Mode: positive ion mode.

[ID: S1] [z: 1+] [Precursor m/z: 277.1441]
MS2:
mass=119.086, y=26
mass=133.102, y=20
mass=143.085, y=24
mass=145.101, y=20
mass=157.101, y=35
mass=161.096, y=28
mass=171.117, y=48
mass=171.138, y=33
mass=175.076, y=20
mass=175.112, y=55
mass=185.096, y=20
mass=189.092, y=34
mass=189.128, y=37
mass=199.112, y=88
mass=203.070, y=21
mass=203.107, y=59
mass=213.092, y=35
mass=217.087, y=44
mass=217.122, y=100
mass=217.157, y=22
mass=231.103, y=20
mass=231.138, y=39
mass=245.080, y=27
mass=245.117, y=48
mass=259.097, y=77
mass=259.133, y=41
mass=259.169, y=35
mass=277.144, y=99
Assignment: Ion formula C16H21O4+; adduct and structure open. Retention time: 4.9 min.
Peak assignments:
  119.086: C9H11+
  133.102: C10H13+
  143.085: C11H11+
  145.101: C11H13+
  157.101: C12H13+
  161.096: C11H13O+
  171.117: C13H15+
  175.076: C11H11O2+
  175.112: C12H15O+
  185.096: C13H13O+ (loss of C3H8O3)
  189.092: C12H13O2+ (loss of C4H8O2)
  189.128: C13H17O+ (loss of C3H4O3)
  199.112: C14H15O+ (loss of C2H6O3)
  203.070: C12H11O3+ (loss of C4H10O)
  203.107: C13H15O2+ (loss of C3H6O2)
  213.092: C14H13O2+ (loss of C2H8O2)
  217.087: C13H13O3+ (loss of C3H8O)
  217.122: C14H17O2+ (loss of C2H4O2)
  231.103: C14H15O3+ (loss of C2H6O)
  231.138: C15H19O2+ (loss of CH2O2)
  259.133: C16H19O3+ (loss of H2O)
  277.144: C16H21O4+ (precursor)

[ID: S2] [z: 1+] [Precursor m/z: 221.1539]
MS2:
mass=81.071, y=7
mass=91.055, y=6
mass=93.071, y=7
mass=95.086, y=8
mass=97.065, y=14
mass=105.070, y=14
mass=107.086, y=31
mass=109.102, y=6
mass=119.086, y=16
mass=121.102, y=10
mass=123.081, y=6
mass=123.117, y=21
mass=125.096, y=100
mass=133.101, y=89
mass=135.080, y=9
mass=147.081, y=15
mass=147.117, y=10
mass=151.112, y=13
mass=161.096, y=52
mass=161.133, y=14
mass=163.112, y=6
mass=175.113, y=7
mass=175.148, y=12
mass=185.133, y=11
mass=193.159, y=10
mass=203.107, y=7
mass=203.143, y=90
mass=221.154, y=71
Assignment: Ion formula C14H21O2+; adduct and structure open. Retention time: 4.9 min.
Peak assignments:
  81.071: C6H9+
  91.055: C7H7+
  93.071: C7H9+
  95.086: C7H11+
  97.065: C6H9O+
  105.070: C8H9+
  107.086: C8H11+
  109.102: C8H13+
  119.086: C9H11+
  121.102: C9H13+
  123.081: C8H11O+ (loss of C6H10O)
  123.117: C9H15+ (loss of C5H6O2)
  125.096: C8H13O+ (loss of C6H8O)
  133.101: C10H13+ (loss of C4H8O2)
  135.080: C9H11O+ (loss of C5H10O)
  147.081: C10H11O+ (loss of C4H10O)
  147.117: C11H15+ (loss of C3H6O2)
  151.112: C10H15O+ (loss of C4H6O)
  161.096: C11H13O+ (loss of C3H8O)
  161.133: C12H17+ (loss of C2H4O2)
  163.112: C11H15O+ (loss of C3H6O)
  175.113: C12H15O+ (loss of C2H6O)
  175.148: C13H19+ (loss of CH2O2)
  185.133: C14H17+ (loss of 2 H2O)
  193.159: C13H21O+ (loss of CO)
  203.143: C14H19O+ (loss of H2O)
  221.154: C14H21O2+ (precursor)

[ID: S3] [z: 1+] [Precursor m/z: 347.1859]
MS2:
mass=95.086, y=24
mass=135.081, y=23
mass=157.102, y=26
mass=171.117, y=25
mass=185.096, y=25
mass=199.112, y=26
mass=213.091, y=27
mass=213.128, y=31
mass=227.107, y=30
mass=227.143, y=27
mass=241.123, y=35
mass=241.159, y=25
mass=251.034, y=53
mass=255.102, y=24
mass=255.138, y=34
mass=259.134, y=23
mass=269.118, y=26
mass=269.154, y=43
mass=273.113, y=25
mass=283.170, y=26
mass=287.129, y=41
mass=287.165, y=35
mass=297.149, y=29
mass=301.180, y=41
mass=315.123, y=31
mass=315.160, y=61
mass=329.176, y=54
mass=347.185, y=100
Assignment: Ion formula C20H27O5+; adduct and structure open. Retention time: 4.9 min.
Peak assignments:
  95.086: C7H11+
  135.081: C9H11O+
  157.102: C12H13+
  171.117: C13H15+
  185.096: C13H13O+
  199.112: C14H15O+
  213.091: C14H13O2+
  213.128: C15H17O+
  227.107: C15H15O2+
  227.143: C16H19O+
  241.123: C16H17O2+
  241.159: C17H21O+
  255.138: C17H19O2+ (loss of C3H8O3)
  259.134: C16H19O3+ (loss of C4H8O2)
  269.118: C17H17O3+ (loss of C3H10O2)
  269.154: C18H21O2+ (loss of C2H6O3)
  273.113: C16H17O4+ (loss of C4H10O)
  283.170: C19H23O2+ (loss of CH2O2 + H2O)
  287.129: C17H19O4+ (loss of C3H8O)
  287.165: C18H23O3+ (loss of C2H4O2)
  297.149: C19H21O3+ (loss of CH6O2)
  301.180: C19H25O3+ (loss of CH2O2)
  315.160: C19H23O4+ (loss of CH4O)
  329.176: C20H25O4+ (loss of H2O)
  347.185: C20H27O5+ (precursor)

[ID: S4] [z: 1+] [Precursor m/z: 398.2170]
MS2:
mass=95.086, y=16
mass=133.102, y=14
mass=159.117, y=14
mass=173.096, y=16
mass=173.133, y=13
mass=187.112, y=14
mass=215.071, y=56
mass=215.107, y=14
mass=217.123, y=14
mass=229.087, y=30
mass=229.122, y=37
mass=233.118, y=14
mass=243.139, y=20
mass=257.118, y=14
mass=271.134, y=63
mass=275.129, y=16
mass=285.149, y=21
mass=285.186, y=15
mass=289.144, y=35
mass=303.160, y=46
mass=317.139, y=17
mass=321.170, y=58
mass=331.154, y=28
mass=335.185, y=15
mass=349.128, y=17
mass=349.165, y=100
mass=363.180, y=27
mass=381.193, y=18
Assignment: Ion C20H32NO7+, likely [M+NH4]+ of C20H28O7; structure open. Retention time: 5.0 min.
Peak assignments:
  95.086: C7H11+
  133.102: C10H13+
  159.117: C12H15+
  173.096: C12H13O+
  173.133: C13H17+
  187.112: C13H15O+
  215.071: C13H11O3+
  215.107: C14H15O2+
  217.123: C14H17O2+
  233.118: C14H17O3+
  271.134: C17H19O3+
  285.149: C18H21O3+
  285.186: C19H25O2+
  289.144: C17H21O4+
  303.160: C18H23O4+ (loss of C2H9NO3)
  317.139: C18H21O5+ (loss of C2H11NO2)
  321.170: C18H25O5+ (loss of C2H7NO2)
  331.154: C19H23O5+ (loss of CH9NO2)
  349.165: C19H25O6+ (loss of CH7NO)
  363.180: C20H27O6+ (loss of H2O + NH3)
  381.193: C20H29O7+ (loss of NH3)

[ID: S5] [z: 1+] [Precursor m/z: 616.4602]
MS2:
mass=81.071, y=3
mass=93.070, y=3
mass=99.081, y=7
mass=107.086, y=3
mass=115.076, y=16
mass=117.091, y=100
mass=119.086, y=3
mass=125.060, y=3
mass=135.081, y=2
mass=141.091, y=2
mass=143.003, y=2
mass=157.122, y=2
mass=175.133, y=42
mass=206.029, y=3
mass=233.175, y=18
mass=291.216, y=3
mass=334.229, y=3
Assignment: PPG (10), CC(O)COC(C)COC(C)COC(C)COC(C)COC(C)COC(C)COC(C)COC(C)COC(C)CO or a close isomer (C30H62O11, [M+NH4]+). Likely class: Organooxygen compounds. Retention time: 5.0 min.
Ranked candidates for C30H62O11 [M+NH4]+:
  PPG (10), CC(O)COC(C)COC(C)COC(C)COC(C)COC(C)COC(C)COC(C)COC(C)COC(C)CO (41%)
  CC(O)COC(C)COC(C)COC(C)COC(C)COCC(C)OCC(C)OCC(C)OCC(C)OCC(C)O (10%)
  something else (49%)
Peak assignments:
  99.081: C6H11O+
  115.076: C6H11O2+
  117.091: C6H13O2+
  175.133: C9H19O3+
  233.175: C12H25O4+

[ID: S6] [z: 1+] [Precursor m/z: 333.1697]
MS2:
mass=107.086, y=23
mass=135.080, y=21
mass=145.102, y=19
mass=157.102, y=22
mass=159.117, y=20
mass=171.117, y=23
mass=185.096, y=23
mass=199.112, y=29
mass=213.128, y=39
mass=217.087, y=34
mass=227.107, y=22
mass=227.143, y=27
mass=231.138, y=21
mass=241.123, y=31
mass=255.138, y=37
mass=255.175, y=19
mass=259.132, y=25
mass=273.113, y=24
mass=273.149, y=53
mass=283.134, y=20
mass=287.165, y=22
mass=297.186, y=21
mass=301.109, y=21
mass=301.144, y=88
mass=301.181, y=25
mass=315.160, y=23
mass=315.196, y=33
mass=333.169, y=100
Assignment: Ion formula C19H25O5+; adduct and structure open. Retention time: 5.0 min.
Peak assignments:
  107.086: C8H11+
  135.080: C9H11O+
  145.102: C11H13+
  157.102: C12H13+
  159.117: C12H15+
  171.117: C13H15+
  199.112: C14H15O+
  213.128: C15H17O+
  217.087: C13H13O3+
  227.107: C15H15O2+
  227.143: C16H19O+
  231.138: C15H19O2+
  241.123: C16H17O2+ (loss of C3H8O3)
  255.175: C18H23O+ (loss of CH2O4)
  273.113: C16H17O4+ (loss of C3H8O)
  273.149: C17H21O3+ (loss of C2H4O2)
  283.134: C18H19O3+ (loss of CH6O2)
  287.165: C18H23O3+ (loss of CH2O2)
  301.144: C18H21O4+ (loss of CH4O)
  315.160: C19H23O4+ (loss of H2O)
  333.169: C19H25O5+ (precursor)

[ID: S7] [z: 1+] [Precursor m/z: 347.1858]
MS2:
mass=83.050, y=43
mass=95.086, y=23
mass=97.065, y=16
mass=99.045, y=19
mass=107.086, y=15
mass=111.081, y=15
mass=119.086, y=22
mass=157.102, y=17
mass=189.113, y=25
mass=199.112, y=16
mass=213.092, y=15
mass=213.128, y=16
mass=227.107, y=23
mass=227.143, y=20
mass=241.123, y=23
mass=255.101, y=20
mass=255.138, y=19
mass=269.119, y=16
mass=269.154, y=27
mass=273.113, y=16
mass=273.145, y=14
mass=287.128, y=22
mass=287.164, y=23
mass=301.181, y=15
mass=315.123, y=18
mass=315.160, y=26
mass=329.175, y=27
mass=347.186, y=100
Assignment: Ion formula C20H27O5+; adduct and structure open. Retention time: 5.0 min.
Peak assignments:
  83.050: C5H7O+
  95.086: C7H11+
  97.065: C6H9O+
  99.045: C5H7O2+
  107.086: C8H11+
  111.081: C7H11O+
  119.086: C9H11+
  157.102: C12H13+
  189.113: C9H17O4+
  199.112: C14H15O+
  213.092: C14H13O2+
  213.128: C15H17O+
  227.107: C15H15O2+
  227.143: C16H19O+
  241.123: C16H17O2+
  255.138: C17H19O2+ (loss of C3H8O3)
  269.119: C17H17O3+ (loss of C3H10O2)
  269.154: C18H21O2+ (loss of C2H6O3)
  273.113: C16H17O4+ (loss of C4H10O)
  287.128: C17H19O4+ (loss of C3H8O)
  287.164: C18H23O3+ (loss of C2H4O2)
  301.181: C19H25O3+ (loss of CH2O2)
  315.160: C19H23O4+ (loss of CH4O)
  329.175: C20H25O4+ (loss of H2O)
  347.186: C20H27O5+ (precursor)

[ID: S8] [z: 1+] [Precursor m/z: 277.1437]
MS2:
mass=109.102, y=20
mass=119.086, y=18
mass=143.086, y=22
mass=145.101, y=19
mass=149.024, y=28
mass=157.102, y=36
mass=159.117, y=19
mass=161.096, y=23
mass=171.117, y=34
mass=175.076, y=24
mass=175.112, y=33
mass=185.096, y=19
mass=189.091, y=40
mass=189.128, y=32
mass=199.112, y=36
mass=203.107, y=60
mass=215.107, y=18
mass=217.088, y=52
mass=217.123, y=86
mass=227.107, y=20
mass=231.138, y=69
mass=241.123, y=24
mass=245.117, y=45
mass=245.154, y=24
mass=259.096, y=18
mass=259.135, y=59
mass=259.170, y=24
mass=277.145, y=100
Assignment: Ion formula C16H21O4+; adduct and structure open. Retention time: 5.1 min.
Peak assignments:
  109.102: C8H13+
  119.086: C9H11+
  143.086: C11H11+
  145.101: C11H13+
  149.024: C8H5O3+
  157.102: C12H13+
  159.117: C12H15+
  161.096: C11H13O+
  171.117: C13H15+
  175.076: C11H11O2+
  175.112: C12H15O+
  185.096: C13H13O+ (loss of C3H8O3)
  189.091: C12H13O2+ (loss of C4H8O2)
  189.128: C13H17O+ (loss of C3H4O3)
  199.112: C14H15O+ (loss of C2H6O3)
  203.107: C13H15O2+ (loss of C3H6O2)
  215.107: C14H15O2+ (loss of C2H6O2)
  217.088: C13H13O3+ (loss of C3H8O)
  217.123: C14H17O2+ (loss of C2H4O2)
  227.107: C15H15O2+ (loss of CH6O2)
  231.138: C15H19O2+ (loss of CH2O2)
  241.123: C16H17O2+ (loss of 2 H2O)
  245.117: C15H17O3+ (loss of CH4O)
  259.135: C16H19O3+ (loss of H2O)
  277.145: C16H21O4+ (precursor)

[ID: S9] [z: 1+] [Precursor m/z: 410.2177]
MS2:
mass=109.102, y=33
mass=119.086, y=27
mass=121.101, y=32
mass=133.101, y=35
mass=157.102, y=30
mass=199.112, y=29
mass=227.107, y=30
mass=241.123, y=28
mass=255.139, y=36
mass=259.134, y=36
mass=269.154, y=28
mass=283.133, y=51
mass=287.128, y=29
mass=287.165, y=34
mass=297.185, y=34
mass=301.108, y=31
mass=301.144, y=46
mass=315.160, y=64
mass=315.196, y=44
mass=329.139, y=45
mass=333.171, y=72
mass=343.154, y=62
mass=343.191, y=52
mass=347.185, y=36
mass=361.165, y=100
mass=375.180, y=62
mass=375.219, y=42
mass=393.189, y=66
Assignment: Ion C21H32NO7+, likely [M+NH4]+ of C21H28O7; structure open. Retention time: 5.1 min.
Peak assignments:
  109.102: C8H13+
  119.086: C9H11+
  121.101: C9H13+
  133.101: C10H13+
  157.102: C12H13+
  199.112: C14H15O+
  259.134: C16H19O3+
  269.154: C18H21O2+
  283.133: C18H19O3+
  287.165: C18H23O3+
  297.185: C20H25O2+
  301.144: C18H21O4+
  315.160: C19H23O4+ (loss of C2H9NO3)
  315.196: C20H27O3+ (loss of CH5NO4)
  329.139: C19H21O5+ (loss of C2H11NO2)
  333.171: C19H25O5+ (loss of C2H7NO2)
  343.154: C20H23O5+ (loss of CH9NO2)
  361.165: C20H25O6+ (loss of CH7NO)

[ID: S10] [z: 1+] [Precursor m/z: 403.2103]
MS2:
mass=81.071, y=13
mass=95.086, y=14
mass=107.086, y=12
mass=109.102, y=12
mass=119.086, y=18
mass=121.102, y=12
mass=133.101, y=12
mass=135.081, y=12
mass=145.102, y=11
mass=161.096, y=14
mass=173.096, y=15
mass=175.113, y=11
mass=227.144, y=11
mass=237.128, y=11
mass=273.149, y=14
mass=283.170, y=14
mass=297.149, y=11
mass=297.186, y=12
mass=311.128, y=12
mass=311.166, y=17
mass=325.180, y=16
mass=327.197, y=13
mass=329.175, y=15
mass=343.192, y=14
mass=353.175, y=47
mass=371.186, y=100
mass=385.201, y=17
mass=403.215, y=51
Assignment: Ion formula C23H31O6+; adduct and structure open. Retention time: 5.1 min.
Peak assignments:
  81.071: C6H9+
  95.086: C7H11+
  107.086: C8H11+
  109.102: C8H13+
  119.086: C9H11+
  121.102: C9H13+
  133.101: C10H13+
  135.081: C9H11O+
  145.102: C11H13+
  161.096: C11H13O+
  173.096: C12H13O+
  175.113: C12H15O+
  227.144: C16H19O+
  237.128: C17H17O+
  273.149: C17H21O3+
  283.170: C19H23O2+
  297.149: C19H21O3+
  297.186: C20H25O2+
  311.166: C20H23O3+ (loss of C3H8O3)
  325.180: C21H25O3+ (loss of C2H6O3)
  327.197: C21H27O3+ (loss of C2H4O3)
  329.175: C20H25O4+ (loss of C3H6O2)
  343.192: C21H27O4+ (loss of C2H4O2)
  353.175: C22H25O4+ (loss of CH6O2)
  371.186: C22H27O5+ (loss of CH4O)
  385.201: C23H29O5+ (loss of H2O)
  403.215: C23H31O6+ (precursor)

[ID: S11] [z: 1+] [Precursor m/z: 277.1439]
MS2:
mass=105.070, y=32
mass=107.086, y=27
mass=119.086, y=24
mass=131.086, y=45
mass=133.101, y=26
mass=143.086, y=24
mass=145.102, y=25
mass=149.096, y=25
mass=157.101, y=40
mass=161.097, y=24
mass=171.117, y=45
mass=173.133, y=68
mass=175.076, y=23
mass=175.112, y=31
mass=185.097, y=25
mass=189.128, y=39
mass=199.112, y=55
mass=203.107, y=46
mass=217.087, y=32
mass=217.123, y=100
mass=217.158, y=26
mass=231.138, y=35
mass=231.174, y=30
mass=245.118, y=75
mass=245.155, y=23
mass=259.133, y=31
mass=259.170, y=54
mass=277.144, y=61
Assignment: Ion formula C16H21O4+; adduct and structure open. Retention time: 5.2 min.
Peak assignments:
  105.070: C8H9+
  107.086: C8H11+
  119.086: C9H11+
  131.086: C10H11+
  133.101: C10H13+
  143.086: C11H11+
  145.102: C11H13+
  149.096: C10H13O+
  157.101: C12H13+
  161.097: C11H13O+
  171.117: C13H15+
  173.133: C13H17+
  175.076: C11H11O2+
  175.112: C12H15O+
  185.097: C13H13O+ (loss of C3H8O3)
  189.128: C13H17O+ (loss of C3H4O3)
  199.112: C14H15O+ (loss of C2H6O3)
  203.107: C13H15O2+ (loss of C3H6O2)
  217.087: C13H13O3+ (loss of C3H8O)
  217.123: C14H17O2+ (loss of C2H4O2)
  231.138: C15H19O2+ (loss of CH2O2)
  245.118: C15H17O3+ (loss of CH4O)
  259.133: C16H19O3+ (loss of H2O)
  277.144: C16H21O4+ (precursor)

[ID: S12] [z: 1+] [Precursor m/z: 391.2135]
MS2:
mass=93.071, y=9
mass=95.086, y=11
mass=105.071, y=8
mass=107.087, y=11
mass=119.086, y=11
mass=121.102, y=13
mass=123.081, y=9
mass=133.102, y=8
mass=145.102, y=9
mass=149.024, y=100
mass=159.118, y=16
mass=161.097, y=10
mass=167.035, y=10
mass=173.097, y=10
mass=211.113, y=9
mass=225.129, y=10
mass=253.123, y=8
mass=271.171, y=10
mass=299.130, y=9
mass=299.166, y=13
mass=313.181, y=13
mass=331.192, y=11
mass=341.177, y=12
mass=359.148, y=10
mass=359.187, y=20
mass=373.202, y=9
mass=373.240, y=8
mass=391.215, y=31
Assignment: Ion formula C22H31O6+; adduct and structure open. Retention time: 5.2 min.
Peak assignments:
  93.071: C7H9+
  95.086: C7H11+
  105.071: C8H9+
  107.087: C8H11+
  119.086: C9H11+
  121.102: C9H13+
  123.081: C8H11O+
  133.102: C10H13+
  145.102: C11H13+
  149.024: C8H5O3+
  159.118: C12H15+
  161.097: C11H13O+
  167.035: C8H7O4+
  173.097: C12H13O+
  211.113: C15H15O+
  225.129: C16H17O+
  271.171: C18H23O2+
  299.166: C19H23O3+ (loss of C3H8O3)
  313.181: C20H25O3+ (loss of C2H6O3)
  331.192: C20H27O4+ (loss of C2H4O2)
  341.177: C21H25O4+ (loss of CH6O2)
  359.187: C21H27O5+ (loss of CH4O)
  373.202: C22H29O5+ (loss of H2O)
  391.215: C22H31O6+ (precursor)

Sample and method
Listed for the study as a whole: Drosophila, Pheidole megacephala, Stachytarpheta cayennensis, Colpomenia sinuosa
Acquired on: Q Exactive
This injection: method: C18 reverse phase, positive mode, Q Exactive; extract: methanol (100%); material: seawater dissolved organic matter; latitude and longitude as deposited: 21.63 N, 158.05 W
Data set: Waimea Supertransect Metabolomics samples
